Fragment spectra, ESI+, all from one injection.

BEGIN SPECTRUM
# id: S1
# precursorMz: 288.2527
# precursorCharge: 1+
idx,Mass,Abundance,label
1,288.2523,69,C16H34NO3+ (precursor)
2,286.2524,6,
3,242.2470,46,C15H32NO+
4,229.1195,7,
5,210.2194,21,
6,209.1484,5,
7,199.1486,6,
8,191.1786,5,C14H23+
9,188.0375,6,
10,187.0230,5,
11,177.1622,7,
12,172.0096,7,
13,171.0126,30,
14,169.0931,5,
15,153.0018,7,
16,145.0992,8,
17,129.0430,5,
18,117.0737,14,
19,116.0713,100,C5H10NO2+
20,111.1183,6,
21,102.0530,24,
22,95.0836,9,
END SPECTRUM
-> The ion is C16H34NO3+. RT 5.1 min.

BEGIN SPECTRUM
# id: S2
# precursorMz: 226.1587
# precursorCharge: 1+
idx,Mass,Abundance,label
1,226.1582,100,C16H20N+ (precursor)
2,210.1249,3,
3,196.1115,5,C14H14N+
4,185.1121,4,
5,184.1109,45,C13H14N+
6,183.1039,33,C13H13N+•
7,182.0956,10,C13H12N+
8,170.0942,3,
9,169.0876,16,C12H11N+•
10,168.0803,2,C12H10N+
11,152.9941,2,
12,149.1174,3,
13,148.1109,2,
14,135.1055,6,
15,134.0966,10,C9H12N+
16,132.0822,3,
17,121.0845,8,
18,120.0807,50,C8H10N+
19,119.0736,2,
20,107.0741,19,
21,106.0650,14,C7H8N+
22,103.0542,2,
END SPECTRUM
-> The ion is C16H20N+. RT 6.7 min.

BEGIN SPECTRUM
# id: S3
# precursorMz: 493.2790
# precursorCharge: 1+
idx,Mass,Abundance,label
1,210.1205,12,
2,209.1170,99,C12H17O3+
3,191.1068,5,C12H15O2+
4,173.0957,10,C12H13O+
5,161.0950,5,C11H13O+
6,136.0833,9,
7,135.0802,100,C9H11O+
8,107.0497,5,C7H7O+
END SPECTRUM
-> The ion is C27H41O8+. RT 4.4 min.

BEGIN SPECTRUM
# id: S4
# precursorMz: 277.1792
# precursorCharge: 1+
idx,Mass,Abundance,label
1,259.1694,3,
2,235.1686,9,C15H23O2+
3,203.1064,14,C13H15O2+
4,196.0598,5,
5,165.0548,11,C9H9O3+
6,148.0477,9,
7,147.0438,100,C9H7O2+
8,119.0486,10,C8H7O+
END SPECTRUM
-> The ion is C17H25O3+. RT 5.7 min.

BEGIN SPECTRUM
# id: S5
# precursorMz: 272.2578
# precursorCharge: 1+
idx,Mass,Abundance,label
1,272.2577,94,C16H34NO2+ (precursor)
2,256.2628,9,
3,255.2497,21,
4,254.2471,100,C16H32NO+
5,212.2352,7,
6,104.0709,16,C4H10NO2+
7,100.0753,9,C5H10NO+
END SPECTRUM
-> C16H34NO2+; most likely C16H33NO2 as [M+H]+. No structure assigned. RT 5.0 min.
Ranked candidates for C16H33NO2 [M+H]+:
- CCCCCCCCCCCCN1CCOC(O)C1 (in silico): 0.11
- not listed: 0.89

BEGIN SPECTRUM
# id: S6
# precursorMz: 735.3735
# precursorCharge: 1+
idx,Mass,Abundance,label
1,567.2958,4,
2,399.2166,4,C24H31O5+
3,210.1199,12,
4,209.1166,100,C12H17O3+
5,191.1100,3,
6,173.0961,13,C12H13O+
7,161.0972,4,
8,136.0841,3,
9,135.0804,31,C9H11O+
END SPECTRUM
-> C42H55O11+; most likely C42H54O11 as [M+H]+. No structure assigned. RT 5.1 min.
Ranked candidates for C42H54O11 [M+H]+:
- CC(C)(c1ccc(OCC(O)CO)cc1)c1ccc(OCC(O)COCC(O)COc2ccc(C(C)(C)c3ccc(OCC(O)CO)cc3)cc2)cc1 (in silico): 0.20
- CC(C)(c1ccc(OCC(O)CO)cc1)c1ccc(OCC(O)COC(CO)COc2ccc(C(C)(C)c3ccc(OCC(O)CO)cc3)cc2)cc1: 0.12
- not listed: 0.68

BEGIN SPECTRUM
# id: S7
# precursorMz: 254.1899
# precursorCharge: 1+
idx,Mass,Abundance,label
1,254.1902,100,C18H24N+ (precursor)
2,239.1660,2,
3,212.1415,8,
4,211.1331,3,
5,197.1143,6,
6,196.1118,23,C14H14N+
7,171.0998,6,
8,170.0958,19,C12H12N+
9,169.0905,4,
10,136.1065,2,
11,135.1049,5,C9H13N+•
12,134.0967,4,C9H12N+
13,121.0834,8,
14,120.0806,43,C8H10N+
15,111.0802,2,
16,107.0867,2,
17,95.0860,1,
END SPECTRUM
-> The ion is C18H24N+. RT 7.3 min.

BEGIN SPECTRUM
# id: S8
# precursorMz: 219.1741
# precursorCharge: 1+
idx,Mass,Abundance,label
1,219.1738,100,C15H23O+ (precursor)
2,204.1455,12,
3,203.1424,70,C14H19O+
4,190.1310,7,
5,189.1266,20,C13H17O+
6,177.1316,12,
7,173.0960,6,
8,163.1117,14,C11H15O+
9,162.1031,16,C11H14O+•
10,161.1319,12,C12H17+
11,161.0948,11,
12,149.1320,8,C11H17+
13,147.1202,8,
14,146.1095,15,C11H14+•
15,145.0984,10,
16,135.1188,8,
17,135.0803,10,C9H11O+
18,133.1017,23,C10H13+
19,131.0836,11,
20,129.0698,6,
21,119.0840,23,
22,105.0732,8,
END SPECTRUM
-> The ion is C15H23O+. RT 6.3 min.

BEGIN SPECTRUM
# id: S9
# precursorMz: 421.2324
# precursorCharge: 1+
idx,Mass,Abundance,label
1,421.2306,100,C18H39NaO7P+ (precursor)
2,322.1458,10,
3,321.1434,88,C12H27NaO6P+
4,221.0548,48,C6H15NaO5P+
5,203.0450,14,C6H13NaO4P+
6,149.0216,3,
7,146.9812,54,C2H5NaO4P+
8,141.0860,3,
END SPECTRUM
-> C18H39NaO7P+; most likely C18H39O7P as [M+Na]+. No structure assigned. RT 6.3 min.
Ranked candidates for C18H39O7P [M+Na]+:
- Tri(butoxyethyl)phosphate, CCCCOCCOP(=O)(OCCOCCCC)OCCOCCCC: 0.17
- not listed: 0.83

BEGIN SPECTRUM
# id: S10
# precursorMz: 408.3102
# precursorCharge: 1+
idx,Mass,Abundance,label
1,387.1776,7,
2,357.1215,6,
3,310.3102,36,C20H40NO+
4,309.3303,14,
5,302.0934,7,
6,282.0992,6,
7,245.0900,8,
8,239.1729,6,
9,217.0867,6,C13H13O3+
10,210.1471,6,
11,200.1482,7,
12,193.0832,7,
13,187.1429,6,
14,173.0981,6,
15,171.1189,8,
16,171.0129,32,
17,167.0324,6,
18,155.0166,6,
19,149.0238,100,C8H5O3+
20,145.0984,6,
21,128.1066,15,
22,95.0839,6,
END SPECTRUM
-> The ion is C24H42NO4+. RT 8.0 min.

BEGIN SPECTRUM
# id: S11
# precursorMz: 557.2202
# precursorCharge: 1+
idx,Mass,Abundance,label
1,557.2190,100,C24H38NaO13+ (precursor)
2,555.2447,3,
3,412.1673,4,
4,411.1612,21,C18H28NaO9+
5,386.1478,7,
6,385.1479,42,
7,368.1355,3,
8,367.1354,25,C16H24NaO8+
9,342.1174,6,
10,341.1217,28,
11,281.0174,2,
12,267.1757,2,
13,239.0881,5,C10H16NaO5+
14,218.1200,2,
15,217.1071,6,C10H17O5+
16,213.0737,15,C8H14NaO5+
17,195.1348,2,C10H20NaO2+
18,173.0831,4,
19,169.0407,4,
20,155.0701,8,C8H11O3+
21,152.0999,2,
22,101.0629,2,
END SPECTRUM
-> C24H38NaO13+; most likely C24H38O13 as [M+Na]+. No structure assigned. Class: Carboxylic acids and derivatives. RT 4.3 min.
Ranked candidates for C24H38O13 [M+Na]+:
- O=C(O)CCCCC(=O)OCCOC(=O)CCCCC(=O)OCCOC(=O)CCCCC(=O)OCCO (in silico): 0.17
- not listed: 0.83

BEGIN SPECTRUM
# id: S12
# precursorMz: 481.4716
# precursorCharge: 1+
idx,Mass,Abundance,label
1,311.3119,10,
2,310.3097,45,C20H40NO+
3,309.3262,6,C20H41N2+
4,299.3054,6,C18H39N2O+
5,283.2813,14,
6,282.2788,89,C18H36NO+
7,281.2955,10,C18H37N2+
8,254.2485,7,C16H32NO+
9,243.2426,10,C14H31N2O+
10,227.2187,16,
11,226.2166,100,C14H28NO+
12,225.2320,9,C14H29N2+
13,215.2112,4,C12H27N2O+
14,199.1893,7,
15,198.1846,43,C12H24NO+
16,197.2029,7,
END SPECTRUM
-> C30H61N2O2+; most likely C30H60N2O2 as [M+H]+. No structure assigned. RT 9.1 min.
Ranked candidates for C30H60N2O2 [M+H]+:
- CCCCCCCCCCCCCCCC(=O)NCCNC(=O)CCCCCCCCCCC (in silico): 0.18
- not listed: 0.82

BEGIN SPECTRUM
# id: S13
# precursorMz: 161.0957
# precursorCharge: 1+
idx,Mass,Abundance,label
1,161.0966,46,C11H13O+ (precursor)
2,147.0827,8,
3,146.0720,100,C10H10O+•
4,145.0634,53,
5,144.0634,5,
6,143.0849,10,C11H11+
7,143.0538,5,
8,133.1007,31,C10H13+
9,133.0597,9,
10,132.0581,7,
11,131.0492,66,C9H7O+
12,129.0689,6,C10H9+
13,128.0621,27,C10H8+•
14,127.0504,5,
15,122.0689,18,
16,121.0639,47,C8H9O+
17,118.0777,8,
18,117.0699,22,C9H9+
19,116.0630,11,
20,107.0523,5,
21,105.0711,56,
22,103.0528,11,
END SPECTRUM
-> The ion is C11H13O+. RT 6.2 min.

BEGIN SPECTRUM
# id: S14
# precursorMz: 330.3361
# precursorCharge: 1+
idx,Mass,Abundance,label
1,330.3355,100,C20H44NO2+ (precursor)
2,313.3286,4,
3,312.3257,15,C20H42NO+
4,312.2859,1,
5,286.3069,3,
6,173.0139,1,
7,171.0127,3,
8,155.0189,2,
9,147.1149,1,
10,137.0075,1,
11,133.0959,1,
12,123.1138,1,
13,107.0862,1,C8H11+
14,106.0862,4,
15,102.0918,2,
16,95.0869,1,
END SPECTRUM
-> The ion is C20H44NO2+. Class: Fatty Acyls. RT 6.1 min.

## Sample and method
Mass spectrometer: maXis
This injection: run type: blank; method: C18 reversed phase LC, maXis Q-TOF, ESI positive
Study: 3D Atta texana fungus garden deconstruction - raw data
Keywords: Atta texana, Fungus-growing Atta texana
